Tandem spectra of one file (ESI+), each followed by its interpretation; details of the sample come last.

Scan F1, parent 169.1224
67.054 47 C5H7+ loss of C5H10O2
81.070 203 C6H9+ loss of C4H8O2
93.070 257 C7H9+ loss of C3H8O2
95.049 41 C6H7O+ loss of C4H10O
95.086 52 C7H11+ loss of C3H6O2
105.051 52
105.070 44 C8H9+ loss of C2H8O2
107.086 999 C8H11+ loss of C2H6O2
109.040 48
109.065 54 C7H9O+ loss of C3H8O
109.101 168 C8H13+ loss of C2H4O2
111.081 60 C7H11O+ loss of C3H6O
123.081 70 C8H11O+ loss of C2H6O
123.117 730 C9H15+ loss of CH2O2
133.101 88 C10H13+ loss of 2 H2O
146.060 63
151.112 106 C10H15O+ loss of H2O
152.035 65
Likely formula C10H16O2 ([M+H]+, ion C10H17O2+). RT = 1.2 min Collision energy 30.

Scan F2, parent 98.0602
53.039 68 C4H5+ loss of CH3NO
55.018 69 C3H3O+ loss of C2H5N
55.055 217 C4H7+ loss of HNCO
56.050 12 C3H6N+ loss of C2H2O
70.065 304 C4H8N+ loss of CO
80.049 21 C5H6N+ loss of H2O
81.034 104 C5H5O+ loss of NH3
98.060 999 precursor
Ion formula C5H8NO+; adduct and structure open. May be an in-source fragment. RT = 1.2 min Collision energy 30.

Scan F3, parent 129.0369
53.039 44 C4H5+ loss of C2H4OS
55.055 66 C4H7+ loss of C2H2OS
61.011 999 C2H5S+ loss of C4H4O
81.034 106 C5H5O+ loss of CH4S
87.026 74 C4H7S+ loss of C2H2O
101.042 84 C5H9S+ loss of CO
129.037 57 precursor
Ion formula C6H9OS+; adduct and structure open. RT = 1.2 min Collision energy 30.

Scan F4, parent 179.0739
55.055 191 C4H7+ loss of C3H8O3S
73.065 150 C4H9O+ loss of C3H6O2S
83.049 40 C5H7O+ loss of C2H8O2S
115.075 701 C6H11O2+ loss of CH4OS
119.053 410 C5H11OS+ loss of C2H4O2
147.047 999 C6H11O2S+ loss of CH4O
Likely formula C7H14O3S ([M+H]+, ion C7H15O3S+). RT = 1.2 min Collision energy 30.
Structure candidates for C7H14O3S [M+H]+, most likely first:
- methyl 5-methylsulfinylpentanoate, COC(=O)CCCCS(C)=O: 0.43
- not listed: 0.57

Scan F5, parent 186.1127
81.070 19 C6H9+ loss of C3H7NO3
82.065 35 C5H8N+ loss of C4H8O3
100.076 12 C5H10NO+ loss of C4H6O2
107.086 23 C8H11+ loss of CH5NO3
123.080 29 C8H11O+ loss of CH5NO2
123.117 34
126.018 13
144.066 9 C6H10NO3+ loss of C3H6
151.075 64 C9H11O2+ loss of H2O + NH3
151.112 10
168.102 15 C9H14NO2+ loss of H2O
186.113 999 precursor
Ion formula C9H16NO3+; adduct and structure open. RT = 1.2 min Collision energy 30.

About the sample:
Organism or sample type: Arabidopsis thaliana
MS platform: Thermo Q Exactive HF hybrid Orbitrap
Method: HILIC amide, positive mode
Material: plant tissue
Data set: Arabidopsis Nit1 knockout metabolomics
